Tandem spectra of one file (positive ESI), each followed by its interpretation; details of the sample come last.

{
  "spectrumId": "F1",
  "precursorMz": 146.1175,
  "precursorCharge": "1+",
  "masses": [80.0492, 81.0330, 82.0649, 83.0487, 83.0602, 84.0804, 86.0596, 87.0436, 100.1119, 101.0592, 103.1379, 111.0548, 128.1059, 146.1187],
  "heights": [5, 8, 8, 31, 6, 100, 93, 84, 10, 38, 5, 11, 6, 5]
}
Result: The ion is C7H16NO2+. Class: Fatty Acyls. Eluted at 2.6 min.
Annotated peaks: m/z 80.0492 C5H6N+ (C2H10O2 lost) | m/z 82.0649 C5H8N+ (C2H8O2 lost) | m/z 83.0487 C5H7O+ (C2H9NO lost) | m/z 84.0804 C5H10N+ (C2H6O2 lost) | m/z 86.0596 C4H8NO+ (C3H8O lost) | m/z 87.0436 C4H7O2+ (C3H9N lost) | m/z 100.1119 C6H14N+ (CH2O2 lost) | m/z 101.0592 C5H9O2+ (C2H7N lost) | m/z 128.1059 C7H14NO+ (H2O lost) | m/z 146.1187 precursor

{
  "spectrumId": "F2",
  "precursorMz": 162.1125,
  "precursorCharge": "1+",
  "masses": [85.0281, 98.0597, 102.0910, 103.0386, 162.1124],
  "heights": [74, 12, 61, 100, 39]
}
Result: The ion is C7H16NO3+. Class: Organonitrogen compounds. Eluted at 1.7 min.
Annotated peaks: m/z 85.0281 C4H5O2+ (C3H11NO lost) | m/z 98.0597 C5H8NO+ (C2H8O2 lost) | m/z 102.0910 C5H12NO+ (C2H4O2 lost) | m/z 103.0386 C4H7O3+ (C3H9N lost) | m/z 162.1124 precursor

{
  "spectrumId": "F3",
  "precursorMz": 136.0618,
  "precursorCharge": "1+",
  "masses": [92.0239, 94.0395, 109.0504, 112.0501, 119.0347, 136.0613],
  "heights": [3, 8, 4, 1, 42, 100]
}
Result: Formula C5H5N5 ([M+H]+), rings plus double bonds: 6. No structure assigned. Eluted at 2.6 min.
Annotated peaks: m/z 92.0239 C4H2N3+ (CH4N2 lost) | m/z 94.0395 C4H4N3+ (CH2N2 lost) | m/z 109.0504 C4H5N4+ (HCN lost) | m/z 119.0347 C5H3N4+ (NH3 lost) | m/z 136.0613 precursor

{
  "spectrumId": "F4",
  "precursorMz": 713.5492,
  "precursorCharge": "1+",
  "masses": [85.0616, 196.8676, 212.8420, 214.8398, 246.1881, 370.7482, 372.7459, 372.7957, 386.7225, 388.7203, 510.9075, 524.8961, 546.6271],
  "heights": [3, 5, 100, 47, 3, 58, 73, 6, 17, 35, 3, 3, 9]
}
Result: Unknown. Eluted at 1.6 min.

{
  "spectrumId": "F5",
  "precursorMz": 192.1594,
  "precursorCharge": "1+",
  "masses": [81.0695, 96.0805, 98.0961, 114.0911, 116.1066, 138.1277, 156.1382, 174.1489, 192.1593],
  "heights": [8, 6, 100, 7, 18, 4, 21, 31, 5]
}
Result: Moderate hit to Triisopropanolamine, CC(O)CN(CC(C)O)CC(C)O; C9H21NO3 as [M+H]+. The formula is firmer than the structure. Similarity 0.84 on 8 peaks. Eluted at 1.8 min.
Annotated peaks: m/z 81.0695 C6H9+ | m/z 96.0805 C6H10N+ (C3H12O3 lost) | m/z 98.0961 C6H12N+ (C3H10O3 lost) | m/z 114.0911 C6H12NO+ (C3H10O2 lost) | m/z 116.1066 C6H14NO+ (C3H8O2 lost) | m/z 138.1277 C9H16N+ (3 H2O lost) | m/z 156.1382 C9H18NO+ (2 H2O lost) | m/z 174.1489 C9H20NO2+ (H2O lost) | m/z 192.1593 precursor

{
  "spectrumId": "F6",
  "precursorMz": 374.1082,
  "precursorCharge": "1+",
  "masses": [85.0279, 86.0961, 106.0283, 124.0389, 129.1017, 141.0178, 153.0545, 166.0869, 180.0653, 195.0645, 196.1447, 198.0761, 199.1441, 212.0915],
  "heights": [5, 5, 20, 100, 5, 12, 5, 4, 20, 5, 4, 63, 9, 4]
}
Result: C15H20NO10+; most likely C15H19NO10 as [M+H]+. No structure assigned. Class: Organooxygen compounds. Eluted at 2.7 min.
Chance of each structure for C15H19NO10 [M+H]+: O=C(OCC(O)COC1OC(C(=O)O)C(O)C(O)C1O)c1cccnc1 (in silico) 0.15 | O=C(OCC(CO)OC1OC(C(=O)O)C(O)C(O)C1O)c1cccnc1 (in silico) 0.06 | other 0.79
Annotated peaks: m/z 85.0279 C4H5O2+ | m/z 86.0961 C5H12N+ | m/z 106.0283 C6H4NO+ | m/z 124.0389 C6H6NO2+ | m/z 141.0178 C6H5O4+ | m/z 153.0545 C8H9O3+ | m/z 180.0653 C9H10NO3+ | m/z 195.0645 C10H11O4+ | m/z 198.0761 C9H12NO4+ | m/z 212.0915 C10H14NO4+

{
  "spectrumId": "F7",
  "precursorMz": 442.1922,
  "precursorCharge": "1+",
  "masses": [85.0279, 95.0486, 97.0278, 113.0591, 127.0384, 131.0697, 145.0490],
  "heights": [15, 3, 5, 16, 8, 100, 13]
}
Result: C17H32NO12+; most likely C17H28O12 as [M+NH4]+. No structure assigned. Eluted at 2.1 min.
Annotated peaks: m/z 85.0279 C4H5O2+ | m/z 97.0278 C5H5O2+ | m/z 113.0591 C6H9O2+ | m/z 127.0384 C6H7O3+ | m/z 131.0697 C6H11O3+ | m/z 145.0490 C6H9O4+

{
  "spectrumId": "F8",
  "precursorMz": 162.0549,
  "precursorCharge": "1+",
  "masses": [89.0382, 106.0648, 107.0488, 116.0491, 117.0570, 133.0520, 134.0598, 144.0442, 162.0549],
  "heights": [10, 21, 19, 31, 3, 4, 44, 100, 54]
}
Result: C9H8NO2+; most likely C9H7NO2 as [M+H]+. No structure assigned. Class: Quinolines and derivatives. Eluted at 1.9 min.
Chance of each structure for C9H7NO2 [M+H]+: Quinoline-4,8-diol, Oc1ccnc2c(O)cccc12 0.06 | quinoline-2,6-diol, Oc1ccc2nc(O)ccc2c1 0.05 | 1,5-isoquinolinediol, O=c1[nH]ccc2c(O)cccc12 0.04 | 4,6-Dihydroxyquinoline, O=c1cc[nH]c2ccc(O)cc12 0.04 | other 0.81
Annotated peaks: m/z 89.0382 C7H5+ (C2H3NO2 lost) | m/z 106.0648 C7H8N+ (C2O2 lost) | m/z 107.0488 C7H7O+ (C2HNO lost) | m/z 116.0491 C8H6N+ (CH2O2 lost) | m/z 134.0598 C8H8NO+ (CO lost) | m/z 144.0442 C9H6NO+ (H2O lost) | m/z 162.0549 precursor

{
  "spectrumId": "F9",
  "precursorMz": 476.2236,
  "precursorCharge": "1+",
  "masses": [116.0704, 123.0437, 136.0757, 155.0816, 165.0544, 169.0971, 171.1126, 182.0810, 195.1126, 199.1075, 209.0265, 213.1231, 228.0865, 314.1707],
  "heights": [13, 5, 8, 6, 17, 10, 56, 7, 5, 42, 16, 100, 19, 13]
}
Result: C20H34N3O10+; most likely C20H33N3O10 as [M+H]+. No structure assigned. Eluted at 1.9 min.
Chance of each structure for C20H33N3O10 [M+H]+: CC(OC1OC(CO)C(O)C(O)C1O)C(N)C(=O)N1CCCC1C(=O)N1CCCC1C(=O)O (in silico) 0.16 | other 0.84
Annotated peaks: m/z 116.0704 C5H10NO2+ | m/z 123.0437 C7H7O2+ | m/z 136.0757 C8H10NO+ | m/z 155.0816 C7H11N2O2+ | m/z 165.0544 C9H9O3+ | m/z 169.0971 C8H13N2O2+ | m/z 171.1126 C8H15N2O2+ | m/z 182.0810 C9H12NO3+ | m/z 195.1126 C10H15N2O2+ | m/z 199.1075 C9H15N2O3+ | m/z 213.1231 C10H17N2O3+ | m/z 228.0865 C10H14NO5+ | m/z 314.1707 C14H24N3O5+

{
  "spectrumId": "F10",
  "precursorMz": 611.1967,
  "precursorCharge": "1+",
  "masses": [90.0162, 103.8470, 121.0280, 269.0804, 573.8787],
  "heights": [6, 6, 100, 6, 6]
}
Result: The ion is C28H35O15+. Eluted at 2.0 min.
Annotated peaks: m/z 121.0280 C7H5O2+ | m/z 269.0804 C16H13O4+

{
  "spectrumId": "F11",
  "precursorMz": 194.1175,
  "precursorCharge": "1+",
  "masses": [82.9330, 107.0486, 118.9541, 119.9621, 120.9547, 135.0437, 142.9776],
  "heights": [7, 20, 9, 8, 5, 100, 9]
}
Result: The ion is C11H16NO2+. Eluted at 1.0 min.
Annotated peaks: m/z 107.0486 C7H7O+ (C4H9NO lost) | m/z 135.0437 C8H7O2+ (C3H9N lost)

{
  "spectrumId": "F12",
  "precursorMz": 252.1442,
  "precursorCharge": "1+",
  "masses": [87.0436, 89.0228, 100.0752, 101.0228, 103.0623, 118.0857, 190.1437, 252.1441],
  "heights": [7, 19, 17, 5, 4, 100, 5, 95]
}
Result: Best ion formula, uncertain: C10H22NO6+. Eluted at 1.7 min.
Annotated peaks: m/z 87.0436 C4H7O2+ | m/z 89.0228 C3H5O3+ | m/z 100.0752 C5H10NO+ | m/z 101.0228 C4H5O3+ | m/z 118.0857 C5H12NO2+ | m/z 190.1437 C9H20NO3+ (CH2O3 lost) | m/z 252.1441 precursor

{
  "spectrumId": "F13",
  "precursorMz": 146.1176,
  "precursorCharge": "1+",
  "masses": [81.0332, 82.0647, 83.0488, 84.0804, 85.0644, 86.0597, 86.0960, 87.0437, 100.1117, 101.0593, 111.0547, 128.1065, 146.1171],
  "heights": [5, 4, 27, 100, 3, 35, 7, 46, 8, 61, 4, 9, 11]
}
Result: The ion is C7H16NO2+. Class: Fatty Acyls. Eluted at 1.8 min.
Annotated peaks: m/z 82.0647 C5H8N+ (C2H8O2 lost) | m/z 83.0488 C5H7O+ (C2H9NO lost) | m/z 84.0804 C5H10N+ (C2H6O2 lost) | m/z 86.0597 C4H8NO+ (C3H8O lost) | m/z 86.0960 C5H12N+ (C2H4O2 lost) | m/z 87.0437 C4H7O2+ (C3H9N lost) | m/z 100.1117 C6H14N+ (CH2O2 lost) | m/z 101.0593 C5H9O2+ (C2H7N lost) | m/z 128.1065 C7H14NO+ (H2O lost) | m/z 146.1171 precursor

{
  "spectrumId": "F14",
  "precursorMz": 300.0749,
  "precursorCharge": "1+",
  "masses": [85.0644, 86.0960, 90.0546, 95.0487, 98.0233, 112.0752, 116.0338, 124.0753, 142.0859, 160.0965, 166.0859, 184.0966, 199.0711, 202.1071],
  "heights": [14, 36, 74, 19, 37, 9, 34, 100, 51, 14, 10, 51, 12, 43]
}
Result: C9H18NO8S+; most likely C9H17NO8S as [M+H]+. No structure assigned. Class: Carboxylic acids and derivatives. Eluted at 1.9 min.
Chance of each structure for C9H17NO8S [M+H]+: CC(C)(COS(=O)(=O)O)C(O)C(=O)NCCC(=O)O (in silico) 0.14 | CC(C)(CO)C(OS(=O)(=O)O)C(=O)NCCC(=O)O (in silico) 0.04 | CC(C)(CO)C(O)C(=O)NCCC(=O)OS(=O)(=O)O 0.03 | other 0.79
Annotated peaks: m/z 85.0644 C5H9O+ | m/z 86.0960 C5H12N+ | m/z 90.0546 C3H8NO2+ | m/z 95.0487 C6H7O+ | m/z 98.0233 C4H4NO2+ | m/z 112.0752 C6H10NO+ | m/z 116.0338 C4H6NO3+ | m/z 124.0753 C7H10NO+ | m/z 142.0859 C7H12NO2+ | m/z 160.0965 C7H14NO3+ | m/z 202.1071 C9H16NO4+ (H2O4S lost)

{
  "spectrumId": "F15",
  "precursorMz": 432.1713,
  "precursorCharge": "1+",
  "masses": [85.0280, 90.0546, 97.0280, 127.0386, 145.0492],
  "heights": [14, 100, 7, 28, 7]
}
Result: Best ion formula, uncertain: C15H30NO13+. This ion alone may not settle the call. Eluted at 1.7 min.
Annotated peaks: m/z 85.0280 C4H5O2+ | m/z 90.0546 C3H8NO2+ | m/z 97.0280 C5H5O2+ | m/z 127.0386 C6H7O3+ | m/z 145.0492 C6H9O4+

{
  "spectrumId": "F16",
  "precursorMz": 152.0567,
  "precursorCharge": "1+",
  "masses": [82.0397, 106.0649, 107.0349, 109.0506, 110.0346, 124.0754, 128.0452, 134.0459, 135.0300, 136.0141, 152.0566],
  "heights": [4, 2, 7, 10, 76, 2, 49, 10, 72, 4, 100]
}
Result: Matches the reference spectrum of guanine. Formula C5H5N5O, ion [M+H]+, structure N=c1nc(O)c2nc[nH]c2[nH]1. (Organoheterocyclic compounds > Imidazopyrimidines). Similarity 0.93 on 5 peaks. Eluted at 2.6 min.
Annotated peaks: m/z 109.0506 C4H5N4+ (HNCO lost) | m/z 110.0346 C4H4N3O+ (CH2N2 lost) | m/z 134.0459 C5H4N5+ (H2O lost) | m/z 135.0300 C5H3N4O+ (NH3 lost) | m/z 152.0566 precursor

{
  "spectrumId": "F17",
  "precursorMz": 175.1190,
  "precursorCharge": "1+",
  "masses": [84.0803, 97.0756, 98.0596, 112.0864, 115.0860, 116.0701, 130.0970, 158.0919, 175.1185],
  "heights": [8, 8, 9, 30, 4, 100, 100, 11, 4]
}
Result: Arginine, NC(N)=NCCCC(N)C(=O)O; C6H14N4O2, [M+H]+. No standard was run. Class: Carboxylic acids and derivatives. Eluted at 1.5 min.
Chance of each structure for C6H14N4O2 [M+H]+: Arginine, NC(N)=NCCCC(N)C(=O)O 0.91 | other 0.09
Annotated peaks: m/z 84.0803 C5H10N+ (CH5N3O2 lost) | m/z 97.0756 C5H9N2+ (CH6N2O2 lost) | m/z 98.0596 C5H8NO+ (CH7N3O lost) | m/z 112.0864 C5H10N3+ (CH5NO2 lost) | m/z 115.0860 C5H11N2O+ (CH4N2O lost) | m/z 116.0701 C5H10NO2+ (piece *CCCC(N)C(=O)O) | m/z 130.0970 C5H12N3O+ (CH3NO lost) | m/z 158.0919 C6H12N3O2+ (NH3 lost) | m/z 175.1185 precursor

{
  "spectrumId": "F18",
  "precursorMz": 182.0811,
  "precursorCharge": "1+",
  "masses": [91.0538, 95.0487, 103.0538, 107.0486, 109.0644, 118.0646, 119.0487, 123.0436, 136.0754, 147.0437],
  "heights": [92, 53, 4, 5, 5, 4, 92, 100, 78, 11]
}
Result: Tyrosine, C9H11NO3, [M+H]+, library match (level 2). SMILES NC(Cc1ccc(O)cc1)C(=O)O. Class: Carboxylic acids and derivatives. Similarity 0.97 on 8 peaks. Eluted at 2.6 min.
Annotated peaks: m/z 91.0538 C7H7+ benzyl/tropylium | m/z 95.0487 C6H7O+ (piece *c1ccc(O)cc1) | m/z 103.0538 C8H7+ (CH5NO3 lost) | m/z 118.0646 C8H8N+ (CH2O2 + H2O lost) | m/z 119.0487 C8H7O+ (CH5NO2 lost) | m/z 123.0436 C7H7O2+ (C2H5NO lost) | m/z 136.0754 C8H10NO+ tyrosine immonium | m/z 147.0437 C9H7O2+ (H2O + NH3 lost)

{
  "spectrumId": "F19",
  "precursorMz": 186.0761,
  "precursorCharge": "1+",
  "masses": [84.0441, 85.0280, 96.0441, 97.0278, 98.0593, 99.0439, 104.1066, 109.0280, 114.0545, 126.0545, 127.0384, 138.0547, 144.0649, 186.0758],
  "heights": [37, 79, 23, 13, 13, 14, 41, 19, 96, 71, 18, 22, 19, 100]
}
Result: The ion is C8H12NO4+. Eluted at 1.7 min.
Annotated peaks: m/z 84.0441 C4H6NO+ | m/z 85.0280 C4H5O2+ | m/z 96.0441 C5H6NO+ (C3H6O3 lost) | m/z 97.0278 C5H5O2+ (C3H7NO2 lost) | m/z 98.0593 C5H8NO+ (C3H4O3 lost) | m/z 99.0439 C5H7O2+ (C3H5NO2 lost) | m/z 109.0280 C6H5O2+ (C2H7NO2 lost) | m/z 114.0545 C5H8NO2+ (C3H4O2 lost) | m/z 126.0545 C6H8NO2+ (C2H4O2 lost) | m/z 127.0384 C6H7O3+ (C2H5NO lost) | m/z 138.0547 C7H8NO2+ (CH4O2 lost) | m/z 144.0649 C6H10NO3+ (C2H2O lost) | m/z 186.0758 precursor

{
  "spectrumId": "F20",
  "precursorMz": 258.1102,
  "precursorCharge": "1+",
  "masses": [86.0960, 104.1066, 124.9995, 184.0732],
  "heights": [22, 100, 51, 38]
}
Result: [M+H]+, C8H20NO6P, C[N+](C)(C)CCOP(=O)([O-])OCC(O)CO, Glycero-3-phosphocholine [level 2]. Belongs to Lipids and lipid-like molecules / Glycerophospholipids. Eluted at 1.7 min.
Annotated peaks: m/z 86.0960 C5H12N+ | m/z 104.1066 C5H14NO+ | m/z 124.9995 C2H6O4P+ | m/z 184.0732 C5H15NO4P+ (C3H6O2 lost)

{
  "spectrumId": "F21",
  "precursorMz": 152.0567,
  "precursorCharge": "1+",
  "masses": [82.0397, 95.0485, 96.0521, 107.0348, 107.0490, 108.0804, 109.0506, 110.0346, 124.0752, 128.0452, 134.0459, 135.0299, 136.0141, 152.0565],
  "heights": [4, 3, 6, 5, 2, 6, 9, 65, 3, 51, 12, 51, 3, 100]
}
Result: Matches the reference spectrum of guanine. Formula C5H5N5O, ion [M+H]+, structure N=c1nc(O)c2nc[nH]c2[nH]1. Compound class: Imidazopyrimidines. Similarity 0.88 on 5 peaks. Eluted at 1.9 min.
Annotated peaks: m/z 109.0506 C4H5N4+ (HNCO lost) | m/z 110.0346 C4H4N3O+ (CH2N2 lost) | m/z 134.0459 C5H4N5+ (H2O lost) | m/z 135.0299 C5H3N4O+ (NH3 lost) | m/z 152.0565 precursor

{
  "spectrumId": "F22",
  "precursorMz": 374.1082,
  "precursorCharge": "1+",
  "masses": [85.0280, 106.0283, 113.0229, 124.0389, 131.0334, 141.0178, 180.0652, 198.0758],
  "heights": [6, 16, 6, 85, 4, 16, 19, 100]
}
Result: The ion is C15H20NO10+. Class: Organooxygen compounds. Eluted at 1.9 min.
Annotated peaks: m/z 85.0280 C4H5O2+ | m/z 106.0283 C6H4NO+ | m/z 113.0229 C5H5O3+ | m/z 124.0389 C6H6NO2+ | m/z 141.0178 C6H5O4+ | m/z 180.0652 C9H10NO3+ | m/z 198.0758 C9H12NO4+

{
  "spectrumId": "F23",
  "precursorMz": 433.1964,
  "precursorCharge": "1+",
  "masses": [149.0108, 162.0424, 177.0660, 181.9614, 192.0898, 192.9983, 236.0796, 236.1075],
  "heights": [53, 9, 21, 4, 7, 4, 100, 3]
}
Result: No confident match or formula. Eluted at 1.7 min.

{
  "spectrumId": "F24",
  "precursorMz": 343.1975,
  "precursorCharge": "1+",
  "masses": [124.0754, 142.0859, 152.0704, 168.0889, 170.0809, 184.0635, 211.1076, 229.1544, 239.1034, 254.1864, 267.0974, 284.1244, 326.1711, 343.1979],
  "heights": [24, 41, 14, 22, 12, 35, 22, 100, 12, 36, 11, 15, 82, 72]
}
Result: The ion is C15H27N4O5+. Eluted at 1.8 min.
Annotated peaks: m/z 124.0754 C7H10NO+ | m/z 142.0859 C7H12NO2+ | m/z 152.0704 C8H10NO2+ | m/z 168.0889 C8H12N2O2+• | m/z 170.0809 C8H12NO3+ | m/z 184.0635 C11H8N2O+• | m/z 211.1076 C10H15N2O3+ | m/z 229.1544 C11H21N2O3+ | m/z 254.1864 C13H24N3O2+ (C2H3NO3 lost) | m/z 343.1979 precursor

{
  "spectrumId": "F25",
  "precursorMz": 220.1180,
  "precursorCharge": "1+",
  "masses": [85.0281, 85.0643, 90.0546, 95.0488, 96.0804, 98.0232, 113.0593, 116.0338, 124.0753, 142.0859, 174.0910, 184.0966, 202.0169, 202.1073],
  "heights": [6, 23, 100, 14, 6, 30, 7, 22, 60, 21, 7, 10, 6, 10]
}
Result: The ion is C9H18NO5+. Eluted at 1.9 min.
Annotated peaks: m/z 85.0281 C4H5O2+ | m/z 85.0643 C5H9O+ | m/z 90.0546 C3H8NO2+ | m/z 95.0488 C6H7O+ | m/z 96.0804 C6H10N+ | m/z 98.0232 C4H4NO2+ | m/z 113.0593 C6H9O2+ | m/z 116.0338 C4H6NO3+ | m/z 124.0753 C7H10NO+ (C2H8O4 lost) | m/z 142.0859 C7H12NO2+ (C2H6O3 lost) | m/z 184.0966 C9H14NO3+ (2 H2O lost) | m/z 202.1073 C9H16NO4+ (H2O lost)

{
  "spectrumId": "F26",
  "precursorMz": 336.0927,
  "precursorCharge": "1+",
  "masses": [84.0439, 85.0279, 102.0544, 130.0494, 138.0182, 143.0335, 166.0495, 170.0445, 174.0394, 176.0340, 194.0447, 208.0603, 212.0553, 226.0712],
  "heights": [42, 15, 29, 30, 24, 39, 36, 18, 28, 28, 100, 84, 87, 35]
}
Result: The ion is C12H18NO10+. Class: Carboxylic acids and derivatives. Eluted at 2.1 min.
Annotated peaks: m/z 84.0439 C4H6NO+ | m/z 85.0279 C4H5O2+ | m/z 102.0544 C4H8NO2+ | m/z 130.0494 C5H8NO3+ | m/z 138.0182 C6H4NO3+ | m/z 143.0335 C6H7O4+ | m/z 166.0495 C8H8NO3+ | m/z 170.0445 C7H8NO4+ | m/z 174.0394 C6H8NO5+ | m/z 176.0340 C9H6NO3+ | m/z 194.0447 C9H8NO4+ | m/z 208.0603 C10H10NO4+ | m/z 212.0553 C9H10NO5+ | m/z 226.0712 C10H12NO5+

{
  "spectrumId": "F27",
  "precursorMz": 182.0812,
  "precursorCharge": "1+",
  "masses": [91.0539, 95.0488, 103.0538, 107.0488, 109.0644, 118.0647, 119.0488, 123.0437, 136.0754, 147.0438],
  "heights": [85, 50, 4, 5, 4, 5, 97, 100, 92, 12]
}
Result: [M+H]+ of Tyrosine (C9H11NO3); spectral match. c1cc(CC(N)C(=O)O)ccc1O. Belongs to Organic acids and derivatives / Carboxylic acids and derivatives. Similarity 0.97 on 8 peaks. Eluted at 1.9 min.
Annotated peaks: m/z 91.0539 C7H7+ benzyl/tropylium | m/z 95.0488 C6H7O+ (piece *c1ccc(O)cc1) | m/z 103.0538 C8H7+ (CH5NO3 lost) | m/z 118.0647 C8H8N+ (CH2O2 + H2O lost) | m/z 119.0488 C8H7O+ (CH5NO2 lost) | m/z 123.0437 C7H7O2+ (C2H5NO lost) | m/z 136.0754 C8H10NO+ tyrosine immonium | m/z 147.0438 C9H7O2+ (H2O + NH3 lost)

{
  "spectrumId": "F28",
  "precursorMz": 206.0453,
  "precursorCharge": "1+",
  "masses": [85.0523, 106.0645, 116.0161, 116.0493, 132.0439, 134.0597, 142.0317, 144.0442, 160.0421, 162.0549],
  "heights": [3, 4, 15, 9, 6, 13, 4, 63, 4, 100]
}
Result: C10H8NO4+; most likely C10H7NO4 as [M+H]+. No structure assigned. Class: Quinolines and derivatives. Eluted at 2.1 min.
Annotated peaks: m/z 116.0493 C8H6N+ (C2H2O4 lost) | m/z 132.0439 C8H6NO+ (C2H2O3 lost) | m/z 134.0597 C8H8NO+ (C2O3 lost) | m/z 144.0442 C9H6NO+ (CH2O3 lost) | m/z 162.0549 C9H8NO2+ (CO2 lost)

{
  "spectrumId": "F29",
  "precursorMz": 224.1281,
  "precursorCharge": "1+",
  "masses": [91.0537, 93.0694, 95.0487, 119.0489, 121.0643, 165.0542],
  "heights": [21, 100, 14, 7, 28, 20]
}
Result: The ion is C12H18NO3+. Eluted at 2.6 min.
Chance of each structure for C12H18NO3 [M]+: tyrosine betaine, C[N+](C)(C)C(Cc1ccc(O)cc1)C(=O)O 0.10 | C[N+](C)(C)CC(OC(=O)O)c1ccccc1 (in silico) 0.05 | other 0.85
Annotated peaks: m/z 91.0537 C7H7+ | m/z 93.0694 C7H9+ | m/z 95.0487 C6H7O+ | m/z 119.0489 C8H7O+ | m/z 121.0643 C8H9O+ | m/z 165.0542 C9H9O3+ (C3H9N lost)

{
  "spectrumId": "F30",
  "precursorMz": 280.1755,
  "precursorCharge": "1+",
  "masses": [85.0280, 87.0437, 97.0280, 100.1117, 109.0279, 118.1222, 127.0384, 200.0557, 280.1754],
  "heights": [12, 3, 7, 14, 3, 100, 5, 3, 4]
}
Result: The ion is C12H26NO6+. Eluted at 1.8 min.
Annotated peaks: m/z 85.0280 C4H5O2+ | m/z 97.0280 C5H5O2+ | m/z 100.1117 C6H14N+ | m/z 118.1222 C6H16NO+ | m/z 127.0384 C6H7O3+ | m/z 280.1754 precursor

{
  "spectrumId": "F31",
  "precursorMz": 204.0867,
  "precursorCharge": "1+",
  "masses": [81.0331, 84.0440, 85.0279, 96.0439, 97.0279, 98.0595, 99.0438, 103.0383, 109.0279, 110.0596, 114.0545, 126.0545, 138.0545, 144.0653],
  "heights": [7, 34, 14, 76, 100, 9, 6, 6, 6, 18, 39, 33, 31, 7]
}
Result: The ion is C8H14NO5+. Class: Organooxygen compounds. Eluted at 1.7 min.
Annotated peaks: m/z 81.0331 C5H5O+ | m/z 84.0440 C4H6NO+ | m/z 85.0279 C4H5O2+ | m/z 96.0439 C5H6NO+ | m/z 97.0279 C5H5O2+ | m/z 98.0595 C5H8NO+ | m/z 99.0438 C5H7O2+ | m/z 103.0383 C4H7O3+ | m/z 109.0279 C6H5O2+ (C2H9NO3 lost) | m/z 110.0596 C6H8NO+ (C2H6O4 lost) | m/z 114.0545 C5H8NO2+ (C3H6O3 lost) | m/z 126.0545 C6H8NO2+ (C2H6O3 lost) | m/z 138.0545 C7H8NO2+ (CH6O3 lost) | m/z 144.0653 C6H10NO3+ (C2H4O2 lost)

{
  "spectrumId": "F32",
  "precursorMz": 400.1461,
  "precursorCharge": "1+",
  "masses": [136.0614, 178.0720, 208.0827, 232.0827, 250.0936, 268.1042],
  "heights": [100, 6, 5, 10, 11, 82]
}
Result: C15H22N5O8+; most likely C15H21N5O8 as [M+H]+. No structure assigned. Eluted at 1.9 min.
Chance of each structure for C15H21N5O8 [M+H]+: OCC1OC(Nc2ncnc3c2ncn3C2OC(CO)C(O)C2O)C(O)C1O 0.08 | Nc1ncnc2c1ncn2C1OC(COC2OC(CO)C(O)C2O)C(O)C1O 0.04 | other 0.88
Annotated peaks: m/z 136.0614 C5H6N5+ | m/z 178.0720 C7H8N5O+ | m/z 208.0827 C8H10N5O2+ | m/z 232.0827 C10H10N5O2+

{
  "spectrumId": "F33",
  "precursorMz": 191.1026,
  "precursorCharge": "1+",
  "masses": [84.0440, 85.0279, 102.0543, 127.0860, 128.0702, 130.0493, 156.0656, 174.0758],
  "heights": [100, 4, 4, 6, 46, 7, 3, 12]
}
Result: C7H15N2O4+; most likely C7H14N2O4 as [M+H]+. No structure assigned. Class: Carboxylic acids and derivatives. Eluted at 1.7 min.
Chance of each structure for C7H14N2O4 [M+H]+: n5-(2-hydroxyethyl)-l-glutamine, NC(CCC(=O)NCCO)C(=O)O 0.41 | other 0.59
Annotated peaks: m/z 84.0440 C4H6NO+ | m/z 127.0860 C6H11N2O+ (CH2O2 + H2O lost) | m/z 128.0702 C6H10NO2+ (CH5NO2 lost) | m/z 130.0493 C5H8NO3+ (C2H7NO lost) | m/z 174.0758 C7H12NO4+ (NH3 lost)

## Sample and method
Acquired on: Orbitrap Fusion
Study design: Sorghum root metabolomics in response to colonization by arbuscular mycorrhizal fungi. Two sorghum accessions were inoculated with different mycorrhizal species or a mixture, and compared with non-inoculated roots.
Method: HSS T3 reversed-phase LC, positive ESI, Orbitrap Fusion
Run type: pooled QC
Title: Sorghum Root Metabolomics
MassIVE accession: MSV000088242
